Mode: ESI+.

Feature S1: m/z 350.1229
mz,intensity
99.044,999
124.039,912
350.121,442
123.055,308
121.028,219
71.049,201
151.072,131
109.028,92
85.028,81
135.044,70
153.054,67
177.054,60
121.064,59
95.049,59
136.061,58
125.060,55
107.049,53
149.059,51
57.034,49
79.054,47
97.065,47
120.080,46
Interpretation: Ion formula C17H20NO7+; adduct and structure open. (p = 0.98). Observed at 0.5 min.

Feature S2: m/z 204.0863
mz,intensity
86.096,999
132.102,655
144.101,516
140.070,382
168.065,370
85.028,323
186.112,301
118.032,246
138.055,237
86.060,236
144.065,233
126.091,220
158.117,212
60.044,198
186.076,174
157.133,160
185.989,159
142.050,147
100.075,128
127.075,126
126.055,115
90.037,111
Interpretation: Ion formula C8H14NO5+; adduct and structure open. (p = 1.00). Observed at 0.5 min.

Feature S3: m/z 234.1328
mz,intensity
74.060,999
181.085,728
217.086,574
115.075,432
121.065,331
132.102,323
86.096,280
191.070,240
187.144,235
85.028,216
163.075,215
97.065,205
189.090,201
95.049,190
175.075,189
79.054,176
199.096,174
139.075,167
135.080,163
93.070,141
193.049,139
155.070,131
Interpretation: Ion formula C10H20NO5+; adduct and structure open. (p = 1.00). Observed at 0.5 min.

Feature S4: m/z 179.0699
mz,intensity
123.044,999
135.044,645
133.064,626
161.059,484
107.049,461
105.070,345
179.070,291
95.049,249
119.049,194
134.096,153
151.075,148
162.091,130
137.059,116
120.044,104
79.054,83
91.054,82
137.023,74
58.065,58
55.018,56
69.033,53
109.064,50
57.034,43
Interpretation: Likely formula C10H10O3 ([M+H]+, ion C10H11O3+). (p = 0.87). Observed at 0.5 min.

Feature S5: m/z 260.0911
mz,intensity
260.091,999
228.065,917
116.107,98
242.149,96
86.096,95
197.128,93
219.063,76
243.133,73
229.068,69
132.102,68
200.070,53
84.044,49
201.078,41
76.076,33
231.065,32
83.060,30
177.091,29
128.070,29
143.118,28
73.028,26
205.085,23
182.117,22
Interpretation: Ion formula probably C14H14NO4+. (p = 0.77). Observed at 0.6 min.

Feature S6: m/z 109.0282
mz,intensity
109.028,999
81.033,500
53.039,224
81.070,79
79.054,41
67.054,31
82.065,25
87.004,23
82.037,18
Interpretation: Ion formula C6H5O2+; adduct and structure open. (p = 1.00). Observed at 0.6 min.
Ranked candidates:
  27% 1,4-benzoquinone, O=C1C=CC(=O)C=C1 as [M+H]+
  10% 5-Hydroxymethyl-2-furancarboxaldehyde, O=Cc1ccc(CO)o1 as [M+H-H2O]+
  6% 1,2-Benzoquinone, O=C1C=CC=CC1=O as [M+H]+
  57% none of these

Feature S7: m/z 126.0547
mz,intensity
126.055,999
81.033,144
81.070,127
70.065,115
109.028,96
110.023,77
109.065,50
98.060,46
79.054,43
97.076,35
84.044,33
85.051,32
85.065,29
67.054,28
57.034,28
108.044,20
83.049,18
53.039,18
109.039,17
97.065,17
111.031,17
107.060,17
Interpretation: Ion formula C6H8NO2+; adduct and structure open. (p = 0.99). Observed at 0.5 min.

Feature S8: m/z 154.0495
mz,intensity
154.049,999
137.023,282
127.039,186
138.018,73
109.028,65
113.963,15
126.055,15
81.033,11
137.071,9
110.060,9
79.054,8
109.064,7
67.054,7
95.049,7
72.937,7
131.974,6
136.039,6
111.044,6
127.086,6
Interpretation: Ion formula C7H8NO3+; adduct and structure open. (p = 1.00). Observed at 0.5 min.

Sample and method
MS platform: Q Exactive
Sample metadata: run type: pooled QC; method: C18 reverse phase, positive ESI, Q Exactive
Study: Chemical and Genetic Fungal Diversity
Accession: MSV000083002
